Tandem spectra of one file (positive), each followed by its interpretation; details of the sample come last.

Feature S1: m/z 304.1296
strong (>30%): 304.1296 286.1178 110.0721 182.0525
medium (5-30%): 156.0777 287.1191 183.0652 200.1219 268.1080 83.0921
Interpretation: Likely formula C15H17N3O4 ([M+H]+, ion C15H18N3O4+). It comes off at 0.8 min.
Peak formulas, by exact mass: 110.0721 C5H8N3+ (C10H10O4 lost) | 156.0777 C6H10N3O2+ (C9H8O2 lost) | 183.0652 C9H11O4+ (C6H7N3 lost) | 268.1080 C15H14N3O2+ (2 H2O lost) | 286.1178 C15H16N3O3+ (H2O lost) | 304.1296 C15H18N3O4+ (precursor)
Possible structures for C15H17N3O4 [M+H]+ (probability): O=C(CC(O)c1ccccc1)NC(Cc1cnc[nH]1)C(=O)O (in silico), p=0.17 | other, p=0.83

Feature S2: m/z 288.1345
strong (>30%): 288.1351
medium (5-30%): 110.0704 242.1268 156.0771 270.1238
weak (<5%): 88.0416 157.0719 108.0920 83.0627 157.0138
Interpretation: The ion is C15H18N3O3+. It comes off at 2.1 min.
Peak formulas, by exact mass: 110.0704 C5H8N3+ (C10H10O3 lost) | 156.0771 C6H10N3O2+ (C9H8O lost) | 242.1268 C14H16N3O+ (CH2O2 lost) | 270.1238 C15H16N3O2+ (H2O lost) | 288.1351 C15H18N3O3+ (precursor)

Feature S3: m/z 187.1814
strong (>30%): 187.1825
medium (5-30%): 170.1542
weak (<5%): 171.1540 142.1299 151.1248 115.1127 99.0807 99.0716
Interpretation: Likely formula C10H22N2O ([M+H]+, ion C10H23N2O+). Class: Carboximidic acids and derivatives. It comes off at 2.1 min.
Peak formulas, by exact mass: 99.0807 C6H11O+ (C4H12N2 lost) | 115.1127 C7H15O+ (C3H8N2 lost) | 170.1542 C10H20NO+ (NH3 lost) | 187.1825 C10H23N2O+ (precursor)

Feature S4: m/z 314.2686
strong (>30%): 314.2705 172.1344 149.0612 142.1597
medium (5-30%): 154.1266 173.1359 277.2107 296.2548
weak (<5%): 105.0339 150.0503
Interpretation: The ion is C18H36NO3+. It comes off at 4.3 min.
Peak formulas, by exact mass: 105.0339 C7H5O+ | 142.1597 C9H20N+ (C9H16O3 lost) | 172.1344 C9H18NO2+ (C9H18O lost) | 314.2705 C18H36NO3+ (precursor)

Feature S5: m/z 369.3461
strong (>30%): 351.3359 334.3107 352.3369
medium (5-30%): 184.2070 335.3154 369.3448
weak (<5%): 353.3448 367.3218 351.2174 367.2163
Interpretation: The ion is C22H45N2O2+. It comes off at 4.9 min.
Peak formulas, by exact mass: 184.2070 C12H26N+ (C10H19NO2 lost) | 334.3107 C22H40NO+ (H2O + NH3 lost) | 351.3359 C22H43N2O+ (H2O lost) | 369.3448 C22H45N2O2+ (precursor)

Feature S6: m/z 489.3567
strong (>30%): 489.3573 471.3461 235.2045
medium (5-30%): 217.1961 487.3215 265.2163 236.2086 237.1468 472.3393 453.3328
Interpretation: The ion is C30H49O5+. It comes off at 5.4 min.
Peak formulas, by exact mass: 217.1961 C16H25+ | 235.2045 C16H27O+ | 237.1468 C14H21O3+ | 265.2163 C17H29O2+ | 453.3328 C30H45O3+ (2 H2O lost) | 471.3461 C30H47O4+ (H2O lost) | 489.3573 C30H49O5+ (precursor)

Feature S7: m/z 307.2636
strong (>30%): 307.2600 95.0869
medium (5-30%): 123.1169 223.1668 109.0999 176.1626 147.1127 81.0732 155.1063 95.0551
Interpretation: The ion is C20H35O2+. It comes off at 6.5 min.
Peak formulas, by exact mass: 95.0869 C7H11+ | 109.0999 C8H13+ (C12H22O2 lost) | 123.1169 C9H15+ (C11H20O2 lost) | 155.1063 C9H15O2+ (C11H20 lost) | 307.2600 C20H35O2+ (precursor)

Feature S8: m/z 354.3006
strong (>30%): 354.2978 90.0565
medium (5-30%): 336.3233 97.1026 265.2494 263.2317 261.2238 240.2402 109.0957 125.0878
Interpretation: The ion is C21H40NO3+. Class: Carboxylic acids and derivatives. It comes off at 7.2 min.
Peak formulas, by exact mass: 90.0565 C3H8NO2+ | 97.1026 C7H13+ | 261.2238 C18H29O+ (C3H11NO2 lost) | 354.2978 C21H40NO3+ (precursor)

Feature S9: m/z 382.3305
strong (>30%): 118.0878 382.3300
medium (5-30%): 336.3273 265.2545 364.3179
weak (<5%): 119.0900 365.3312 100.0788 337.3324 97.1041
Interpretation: The ion is C23H44NO3+. Class: Carboxylic acids and derivatives. It comes off at 7.6 min.
Peak formulas, by exact mass: 118.0878 C5H12NO2+ | 265.2545 C18H33O+ (C5H11NO2 lost) | 336.3273 C22H42NO+ (CH2O2 lost) | 364.3179 C23H42NO2+ (H2O lost) | 382.3300 C23H44NO3+ (precursor)

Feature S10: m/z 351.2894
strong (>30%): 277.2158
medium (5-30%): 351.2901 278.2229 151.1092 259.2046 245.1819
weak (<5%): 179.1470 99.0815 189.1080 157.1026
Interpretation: The ion is C22H39O3+. It comes off at 7.8 min.
Peak formulas, by exact mass: 99.0815 C6H11O+ | 277.2158 C18H29O2+ (C4H10O lost) | 351.2901 C22H39O3+ (precursor)

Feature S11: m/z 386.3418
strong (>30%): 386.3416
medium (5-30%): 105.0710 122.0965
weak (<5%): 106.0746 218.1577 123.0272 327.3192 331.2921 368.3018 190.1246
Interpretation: Likely formula C26H43NO ([M+H]+, ion C26H44NO+). It comes off at 8.3 min.
Peak formulas, by exact mass: 105.0710 C8H9+ | 122.0965 C8H12N+ | 190.1246 C12H16NO+ (C14H28 lost) | 386.3416 C26H44NO+ (precursor)

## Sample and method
Sample origin: Homo sapiens
Acquired on: maXis
Extract: 80% methanol
Method: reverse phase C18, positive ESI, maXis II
Treatment: decomposition of donor body outdoors
Material: skin swab
Clinical group: deceased
Study: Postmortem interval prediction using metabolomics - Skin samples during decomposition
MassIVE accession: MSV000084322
